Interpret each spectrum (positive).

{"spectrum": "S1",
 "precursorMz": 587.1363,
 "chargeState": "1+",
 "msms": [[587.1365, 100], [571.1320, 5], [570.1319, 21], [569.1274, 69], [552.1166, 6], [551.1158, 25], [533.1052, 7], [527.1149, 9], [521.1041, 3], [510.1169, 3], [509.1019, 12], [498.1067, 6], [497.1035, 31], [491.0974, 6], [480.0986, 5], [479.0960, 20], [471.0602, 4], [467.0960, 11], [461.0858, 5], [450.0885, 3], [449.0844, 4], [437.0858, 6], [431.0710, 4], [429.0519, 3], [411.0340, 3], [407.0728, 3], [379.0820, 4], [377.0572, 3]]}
C26H28O14, [M+Na]+: Schaftoside or an isomer (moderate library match). O=c1cc(-c2ccc(O)cc2)oc2c(C3OCC(O)C(O)C3O)c(O)c(C3OC(CO)C(O)C(O)C3O)c(O)c12 Ambiguous: Isoschaftoside (O=c1cc(-c2ccc(O)cc2)oc2c(C3OC(CO)C(O)C(O)C3O)c(O)c(C3OCC(O)C(O)C3O)c(O)c12) fits too. (Phenylpropanoids and polyketides / Flavonoids). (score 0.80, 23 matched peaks). Observed at 208 s.
Peak formulas, by exact mass: 407.0728: C20H16NaO8+; 449.0844: C22H18NaO9+; 497.1035: C23H22NaO11+; 527.1149: C24H24NaO12+; 569.1274: C26H26NaO13+; 587.1365: precursor

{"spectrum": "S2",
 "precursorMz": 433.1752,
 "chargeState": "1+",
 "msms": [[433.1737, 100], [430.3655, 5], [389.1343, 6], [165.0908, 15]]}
Ion formula C23H26N2NaO5+; adduct and structure open. Estimated probability 0.91. Observed at 265 s.
Peak formulas, by exact mass: 165.0908: C10H13O2+; 389.1343: C22H22NaO5+; 433.1737: precursor

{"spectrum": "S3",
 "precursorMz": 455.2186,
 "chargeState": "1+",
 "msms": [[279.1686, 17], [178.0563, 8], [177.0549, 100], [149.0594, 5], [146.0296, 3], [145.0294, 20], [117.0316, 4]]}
Likely formula C25H30N2O6 ([M+H]+, ion C25H31N2O6+). Class: Cinnamic acids and derivatives. Estimated probability 1.00. Observed at 283 s.
Ranked candidates for C25H30N2O6 [M+H]+: COc1cc(C=CC(=O)NCCCCCNC(=O)C=Cc2ccc(O)c(OC)c2)ccc1O (in silico) 0.21; none of these 0.79
Peak formulas, by exact mass: 145.0294: C9H5O2+; 149.0594: C9H9O2+; 177.0549: C10H9O3+

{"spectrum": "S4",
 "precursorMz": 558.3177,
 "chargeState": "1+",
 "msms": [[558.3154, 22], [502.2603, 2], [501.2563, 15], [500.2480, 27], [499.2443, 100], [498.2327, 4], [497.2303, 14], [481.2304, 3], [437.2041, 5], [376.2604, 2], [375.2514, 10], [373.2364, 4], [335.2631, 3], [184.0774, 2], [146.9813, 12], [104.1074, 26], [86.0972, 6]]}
Lipid PC 18:1 (C26H50NO8P, [M+Na]+); chains and positions are not fixed. Estimated probability 0.95. Observed at 350 s.
Peak formulas, by exact mass: 86.0972: C5H12N+; 104.1074: C5H14NO+; 146.9813: C2H5NaO4P+; 499.2443: C23H41NaO8P+; 558.3154: precursor

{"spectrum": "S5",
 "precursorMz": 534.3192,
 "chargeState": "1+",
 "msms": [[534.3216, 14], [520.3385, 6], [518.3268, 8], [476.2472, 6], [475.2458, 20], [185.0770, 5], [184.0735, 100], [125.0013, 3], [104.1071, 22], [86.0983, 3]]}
Ion formula C24H50NNaO8P+; adduct and structure open. Class: Glycerophospholipids. Another ion of the same compound would help confirm this. Estimated probability 0.98. Observed at 353 s.
Peak formulas, by exact mass: 104.1071: C5H14NO+; 475.2458: C21H41NaO8P+; 534.3216: precursor

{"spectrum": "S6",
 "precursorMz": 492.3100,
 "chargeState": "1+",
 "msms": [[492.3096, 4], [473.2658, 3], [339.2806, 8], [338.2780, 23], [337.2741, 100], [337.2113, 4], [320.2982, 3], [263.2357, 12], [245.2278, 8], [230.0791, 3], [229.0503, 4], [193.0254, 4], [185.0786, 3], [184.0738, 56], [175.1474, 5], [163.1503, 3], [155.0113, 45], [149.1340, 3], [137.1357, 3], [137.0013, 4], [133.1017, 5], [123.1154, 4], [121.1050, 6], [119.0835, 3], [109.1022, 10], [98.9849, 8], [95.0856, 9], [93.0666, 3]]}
Likely formula C24H46NO7P ([M+H]+, ion C24H47NO7P+). Class: Glycerophospholipids. Estimated probability 0.94. Observed at 412 s.
Ranked candidates for C24H46NO7P [M+H]+: CCCCCC=CCC=CCCCCCCCC(=O)OCC(O)COP(=O)(O)OCCNC (in silico) 0.20; none of these 0.80
Peak formulas, by exact mass: 95.0856: C7H11+; 98.9849: H4O4P+; 109.1022: C8H13+; 133.1017: C10H13+; 155.0113: C3H8O5P+; 175.1474: C13H19+; 184.0738: C5H15NO4P+; 245.2278: C18H29+; 337.2741: C21H37O3+; 492.3096: precursor

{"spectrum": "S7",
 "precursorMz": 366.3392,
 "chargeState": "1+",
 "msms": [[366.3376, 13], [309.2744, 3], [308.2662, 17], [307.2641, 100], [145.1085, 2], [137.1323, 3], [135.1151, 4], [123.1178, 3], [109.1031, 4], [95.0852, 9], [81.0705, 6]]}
Likely formula C23H44NO2 ([M]+, ion C23H44NO2+). Estimated probability 0.91. Observed at 448 s.
Peak formulas, by exact mass: 81.0705: C6H9+; 95.0852: C7H11+; 307.2641: C20H35O2+; 366.3376: precursor

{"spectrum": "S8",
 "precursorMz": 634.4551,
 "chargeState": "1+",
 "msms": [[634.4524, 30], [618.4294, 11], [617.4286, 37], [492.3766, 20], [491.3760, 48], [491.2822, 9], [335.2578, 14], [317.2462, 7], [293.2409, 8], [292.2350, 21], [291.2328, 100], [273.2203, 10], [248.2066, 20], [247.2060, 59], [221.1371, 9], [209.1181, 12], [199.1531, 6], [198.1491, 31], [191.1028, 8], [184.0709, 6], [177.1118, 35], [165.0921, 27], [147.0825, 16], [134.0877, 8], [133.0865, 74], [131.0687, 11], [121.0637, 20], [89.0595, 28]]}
Ion formula C33H64NO10+; adduct and structure open. Class: Phenol ethers. Estimated probability 1.00. Observed at 458 s.
Peak formulas, by exact mass: 89.0595: C4H9O2+; 133.0865: C6H13O3+; 165.0921: C10H13O2+; 177.1118: C8H17O4+; 198.1491: C11H20NO2+; 209.1181: C12H17O3+; 247.2060: C17H27O+; 273.2203: C19H29O+; 291.2328: C19H31O2+; 317.2462: C21H33O2+; 335.2578: C21H35O3+; 491.3760: C30H51O5+; 617.4286: C33H61O10+; 634.4524: precursor

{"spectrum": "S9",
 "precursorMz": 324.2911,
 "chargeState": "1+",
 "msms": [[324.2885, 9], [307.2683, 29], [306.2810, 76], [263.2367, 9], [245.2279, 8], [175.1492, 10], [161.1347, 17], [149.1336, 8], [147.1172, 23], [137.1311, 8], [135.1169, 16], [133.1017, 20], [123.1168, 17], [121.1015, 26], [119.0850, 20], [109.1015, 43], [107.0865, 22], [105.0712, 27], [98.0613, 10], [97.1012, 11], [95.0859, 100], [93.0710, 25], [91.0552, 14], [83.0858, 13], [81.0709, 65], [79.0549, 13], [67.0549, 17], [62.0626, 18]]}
Ion formula C20H38NO2+; adduct and structure open. Estimated probability 1.00. Observed at 463 s.
Peak formulas, by exact mass: 67.0549: C5H7+; 79.0549: C6H7+; 81.0709: C6H9+; 83.0858: C6H11+; 91.0552: C7H7+; 93.0710: C7H9+; 95.0859: C7H11+; 97.1012: C7H13+; 98.0613: C5H8NO+; 105.0712: C8H9+; 107.0865: C8H11+; 109.1015: C8H13+; 119.0850: C9H11+; 121.1015: C9H13+; 123.1168: C9H15+; 133.1017: C10H13+; 135.1169: C10H15+; 147.1172: C11H15+; 149.1336: C11H17+; 175.1492: C13H19+; 245.2279: C18H29+; 263.2367: C18H31O+; 306.2810: C20H36NO+; 324.2885: precursor

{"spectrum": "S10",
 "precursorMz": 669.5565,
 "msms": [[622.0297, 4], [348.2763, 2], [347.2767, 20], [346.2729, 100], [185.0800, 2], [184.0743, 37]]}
Unknown. Observed at 464 s.

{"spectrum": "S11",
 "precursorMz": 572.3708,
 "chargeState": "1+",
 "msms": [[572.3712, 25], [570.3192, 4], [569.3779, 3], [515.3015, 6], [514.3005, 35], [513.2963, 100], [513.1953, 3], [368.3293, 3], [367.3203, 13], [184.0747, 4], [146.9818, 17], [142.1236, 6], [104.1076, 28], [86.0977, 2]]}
Likely formula C28H56NO7P ([M+Na]+, ion C28H56NNaO7P+). Class: Glycerophospholipids. Estimated probability 0.99. Observed at 468 s.
Peak formulas, by exact mass: 104.1076: C5H14NO+; 142.1236: C8H16NO+; 146.9818: C2H5NaO4P+; 513.2963: C25H47NaO7P+; 572.3712: precursor

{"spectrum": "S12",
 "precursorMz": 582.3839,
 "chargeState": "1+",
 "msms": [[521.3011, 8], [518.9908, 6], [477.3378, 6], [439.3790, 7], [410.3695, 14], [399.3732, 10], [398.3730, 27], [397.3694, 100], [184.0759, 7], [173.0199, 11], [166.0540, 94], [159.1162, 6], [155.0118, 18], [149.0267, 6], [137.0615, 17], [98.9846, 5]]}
Ion formula C28H57NO9P+; adduct and structure open. Class: Glycerophospholipids. Estimated probability 0.99. Observed at 532 s.
Peak formulas, by exact mass: 98.9846: H4O4P+; 155.0118: C3H8O5P+; 159.1162: C12H15+; 184.0759: C12H10NO+; 397.3694: C25H49O3+; 439.3790: C27H51O4+; 477.3378: C25H50O6P+

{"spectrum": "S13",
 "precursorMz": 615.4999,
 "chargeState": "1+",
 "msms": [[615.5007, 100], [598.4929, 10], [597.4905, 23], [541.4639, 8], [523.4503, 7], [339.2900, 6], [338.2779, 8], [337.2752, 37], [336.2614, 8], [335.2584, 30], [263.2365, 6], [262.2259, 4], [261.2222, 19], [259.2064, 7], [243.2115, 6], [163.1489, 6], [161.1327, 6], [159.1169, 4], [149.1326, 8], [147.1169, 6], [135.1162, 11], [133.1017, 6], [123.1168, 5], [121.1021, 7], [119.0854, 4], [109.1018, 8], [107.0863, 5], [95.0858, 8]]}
Ion formula C39H67O5+; adduct and structure open. Class: Glycerolipids. Estimated probability 1.00. Observed at 595 s.
Peak formulas, by exact mass: 95.0858: C7H11+; 107.0863: C8H11+; 109.1018: C8H13+; 119.0854: C9H11+; 121.1021: C9H13+; 123.1168: C9H15+; 133.1017: C10H13+; 135.1162: C10H15+; 147.1169: C11H15+; 149.1326: C11H17+; 159.1169: C12H15+; 161.1327: C12H17+; 163.1489: C12H19+; 243.2115: C18H27+; 259.2064: C18H27O+; 261.2222: C18H29O+; 263.2365: C18H31O+; 335.2584: C21H35O3+; 337.2752: C21H37O3+; 339.2900: C21H39O3+; 523.4503: C36H59O2+; 541.4639: C36H61O3+; 597.4905: C39H65O4+; 615.5007: precursor

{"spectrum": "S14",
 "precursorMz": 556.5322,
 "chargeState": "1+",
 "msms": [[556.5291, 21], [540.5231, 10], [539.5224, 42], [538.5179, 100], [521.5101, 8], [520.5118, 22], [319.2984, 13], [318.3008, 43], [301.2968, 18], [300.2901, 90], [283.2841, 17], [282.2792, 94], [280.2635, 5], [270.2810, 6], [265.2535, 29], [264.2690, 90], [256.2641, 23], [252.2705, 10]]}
Ion formula C34H70NO4+; adduct and structure open. Class: Sphingolipids. Estimated probability 1.00. Observed at 659 s.
Peak formulas, by exact mass: 252.2705: C17H34N+; 256.2641: C16H34NO+; 264.2690: C18H34N+; 265.2535: C18H33O+; 270.2810: C17H36NO+; 280.2635: C18H34NO+; 282.2792: C18H36NO+; 300.2901: C18H38NO2+; 318.3008: C18H40NO3+; 520.5118: C34H66NO2+; 538.5179: C34H68NO3+; 556.5291: precursor

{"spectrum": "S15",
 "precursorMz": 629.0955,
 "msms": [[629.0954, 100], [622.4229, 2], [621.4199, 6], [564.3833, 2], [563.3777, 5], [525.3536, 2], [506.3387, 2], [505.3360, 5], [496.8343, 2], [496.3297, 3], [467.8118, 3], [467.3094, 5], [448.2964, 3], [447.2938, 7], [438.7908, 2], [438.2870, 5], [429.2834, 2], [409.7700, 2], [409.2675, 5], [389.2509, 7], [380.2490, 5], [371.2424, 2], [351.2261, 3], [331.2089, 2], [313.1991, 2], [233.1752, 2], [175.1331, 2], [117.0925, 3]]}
Not annotated. Observed at 663 s.

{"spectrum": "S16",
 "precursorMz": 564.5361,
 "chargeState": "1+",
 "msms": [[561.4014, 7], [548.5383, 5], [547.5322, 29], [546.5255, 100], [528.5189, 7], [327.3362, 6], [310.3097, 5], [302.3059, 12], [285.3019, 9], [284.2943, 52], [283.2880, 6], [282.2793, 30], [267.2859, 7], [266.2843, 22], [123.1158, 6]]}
Likely formula C36H69NO3 ([M+H]+, ion C36H70NO3+). Class: Sphingolipids. Estimated probability 0.99. Observed at 672 s.
Peak formulas, by exact mass: 266.2843: C18H36N+; 282.2793: C18H36NO+; 284.2943: C18H38NO+; 302.3059: C18H40NO2+; 310.3097: C20H40NO+; 546.5255: C36H68NO2+

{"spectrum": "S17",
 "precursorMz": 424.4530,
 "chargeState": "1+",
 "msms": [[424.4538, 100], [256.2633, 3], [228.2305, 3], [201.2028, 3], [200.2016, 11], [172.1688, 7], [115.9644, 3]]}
Likely formula C28H57NO ([M+H]+, ion C28H58NO+). Class: Fatty Acyls. Estimated probability 0.96. Observed at 685 s.
Ranked candidates for C28H57NO [M+H]+: N-hexadecyldodecanamide, CCCCCCCCCCCCCCCCNC(=O)CCCCCCCCCCC 0.46; N-dodecylhexadecanamide, CCCCCCCCCCCCCCCC(=O)NCCCCCCCCCCCC 0.14; N-octadecyldecanamide, CCCCCCCCCCCCCCCCCCNC(=O)CCCCCCCCC 0.07; N-octylicosanamide, CCCCCCCCCCCCCCCCCCCC(=O)NCCCCCCCC 0.04; N-tetradecyltetradecanamide, CCCCCCCCCCCCCCNC(=O)CCCCCCCCCCCCC 0.03; none of these 0.26
Peak formulas, by exact mass: 172.1688: C10H22NO+; 200.2016: C12H26NO+; 256.2633: C16H34NO+; 424.4538: precursor

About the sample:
Source given for the study: food metagenome
Mass spectrometer: maXis
Extract: ethanol
Material: food and beverage
Method: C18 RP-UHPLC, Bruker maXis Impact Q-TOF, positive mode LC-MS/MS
Project: Global Foodomics dataset 3500
